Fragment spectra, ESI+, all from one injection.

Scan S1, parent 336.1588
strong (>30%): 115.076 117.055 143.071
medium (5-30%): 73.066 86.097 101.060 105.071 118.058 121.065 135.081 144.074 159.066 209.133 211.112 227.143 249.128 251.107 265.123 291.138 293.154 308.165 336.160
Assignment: The ion is C21H22NO3+. RT = 8.5 min.
Annotated peaks: 73.066 = C4H9O+; 86.097 = C5H12N+; 101.060 = C5H9O2+; 105.071 = C8H9+; 115.076 = C6H11O2+; 117.055 = C5H9O3+; 121.065 = C8H9O+; 135.081 = C9H11O+; 143.071 = C7H11O3+ (C14H11N lost); 209.133 = C16H17+ (C5H5NO3 lost); 211.112 = C15H15O+ (C6H7NO2 lost); 227.143 = C16H19O+ (C5H3NO2 lost); 249.128 = C18H17O+ (C3H5NO2 lost); 251.107 = C17H15O2+ (C4H7NO lost); 265.123 = C18H17O2+ (C3H5NO lost); 291.138 = C20H19O2+ (CH3NO lost); 293.154 = C20H21O2+ (HNCO lost); 308.165 = C20H22NO2+ (CO lost); 336.160 = precursor

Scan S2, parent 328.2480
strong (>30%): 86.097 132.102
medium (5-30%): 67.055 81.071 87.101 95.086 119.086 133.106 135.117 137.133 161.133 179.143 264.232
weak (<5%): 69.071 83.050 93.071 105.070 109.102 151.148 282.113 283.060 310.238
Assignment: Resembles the [M+H]+ spectrum of 3-hydroxydecanoyl leucine (CCCCCCCC(O)CC(=O)NC(CC(C)C)C(=O)O, m/z 302.2326); the precursor differs by +C2H2. 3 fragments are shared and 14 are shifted. That gives C18H33NO4 ([M+H]+). Probably C2H2 more (two carbons and a double bond); the site is not known. The formula is firmer than the structure. RT = 8.5 min.
Annotated peaks: 67.055 = C5H7+; 69.071 = C5H9+; 81.071 = C6H9+; 86.097 = C5H12N+; 93.071 = C7H9+; 95.086 = C7H11+; 105.070 = C8H9+; 109.102 = C8H13+; 119.086 = C9H11+; 132.102 = C6H14NO2+ (C12H20O2 lost); 135.117 = C10H15+ (C8H19NO4 lost); 137.133 = C10H17+ (C8H17NO4 lost); 161.133 = C12H17+ (C6H17NO4 lost); 179.143 = C12H19O+ (C6H15NO3 lost); 264.232 = C17H30NO+ (CH2O2 + H2O lost); 310.238 = C18H32NO3+ (H2O lost)

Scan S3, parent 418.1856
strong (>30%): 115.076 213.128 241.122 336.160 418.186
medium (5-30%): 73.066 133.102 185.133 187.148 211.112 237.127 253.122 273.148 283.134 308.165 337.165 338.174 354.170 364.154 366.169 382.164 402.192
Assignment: C22H28NO7+; most likely C22H27NO7 as [M+H]+. No structure assigned. RT = 8.5 min.
Annotated peaks: 73.066 = C4H9O+; 115.076 = C6H11O2+; 133.102 = C10H13+; 185.133 = C14H17+; 187.148 = C14H19+; 211.112 = C15H15O+; 213.128 = C15H17O+; 237.127 = C17H17O+ (C5H11NO6 lost); 241.122 = C16H17O2+ (C6H11NO5 lost); 253.122 = C17H17O2+ (C5H11NO5 lost); 273.148 = C17H21O3+ (C5H7NO4 lost); 283.134 = C18H19O3+ (C4H9NO4 lost); 308.165 = C20H22NO2+ (C2H6O5 lost); 336.160 = C21H22NO3+ (CH6O4 lost); 338.174 = C18H26O6+•; 354.170 = C21H24NO4+ (CH2O2 + H2O lost); 364.154 = C19H24O7+•; 366.169 = C19H26O7+•; 418.186 = precursor

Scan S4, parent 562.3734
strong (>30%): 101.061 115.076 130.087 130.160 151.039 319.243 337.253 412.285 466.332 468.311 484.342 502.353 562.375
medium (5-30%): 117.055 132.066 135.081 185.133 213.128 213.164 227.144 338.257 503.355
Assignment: Formula C32H51NO7 ([M+H]+), rings plus double bonds: 8. No structure assigned. RT = 8.5 min.
Annotated peaks: 101.061 = C5H9O2+; 115.076 = C6H11O2+; 117.055 = C5H9O3+; 130.087 = C6H12NO2+; 130.160 = C8H20N+; 132.066 = C5H10NO3+; 135.081 = C9H11O+; 151.039 = C8H7O3+; 185.133 = C14H17+; 213.128 = C15H17O+; 213.164 = C16H21+; 227.144 = C16H19O+; 337.253 = C24H33O+; 412.285 = C26H38NO3+ (C6H14O4 lost); 466.332 = C30H44NO3+ (C2H8O4 lost); 468.311 = C29H42NO4+ (C3H10O3 lost); 484.342 = C30H46NO4+ (C2H6O3 lost); 502.353 = C30H48NO5+ (C2H4O2 lost); 562.375 = precursor

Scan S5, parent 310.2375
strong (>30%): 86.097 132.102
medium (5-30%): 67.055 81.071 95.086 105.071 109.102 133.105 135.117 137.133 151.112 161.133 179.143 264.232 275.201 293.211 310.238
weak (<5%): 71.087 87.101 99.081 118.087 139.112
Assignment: C18H32NO3+; most likely C18H31NO3 as [M+H]+. No structure assigned. Likely class: Carboxylic acids and derivatives. RT = 8.5 min.
Annotated peaks: 67.055 = C5H7+; 81.071 = C6H9+; 86.097 = C5H12N+; 95.086 = C7H11+; 99.081 = C6H11O+; 105.071 = C8H9+; 109.102 = C8H13+; 132.102 = C6H14NO2+ (C12H18O lost); 135.117 = C10H15+ (C8H17NO3 lost); 137.133 = C10H17+ (C8H15NO3 lost); 139.112 = C9H15O+ (C9H17NO2 lost); 151.112 = C10H15O+ (C8H17NO2 lost); 161.133 = C12H17+ (C6H15NO3 lost); 179.143 = C12H19O+ (C6H13NO2 lost); 264.232 = C17H30NO+ (CH2O2 lost); 275.201 = C18H27O2+ (H2O + NH3 lost); 293.211 = C18H29O3+ (NH3 lost); 310.238 = precursor

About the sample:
Source: Fusarium fujikuroi
Instrument: Q Exactive
Study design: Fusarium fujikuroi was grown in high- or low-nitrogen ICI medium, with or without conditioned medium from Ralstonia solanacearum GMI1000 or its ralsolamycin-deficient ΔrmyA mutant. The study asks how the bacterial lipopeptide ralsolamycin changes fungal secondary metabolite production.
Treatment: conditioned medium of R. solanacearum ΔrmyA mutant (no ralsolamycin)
Medium: low-nitrogen ICI medium (6 mM NH4NO3)
Material: culture extract
Project: Fusarium
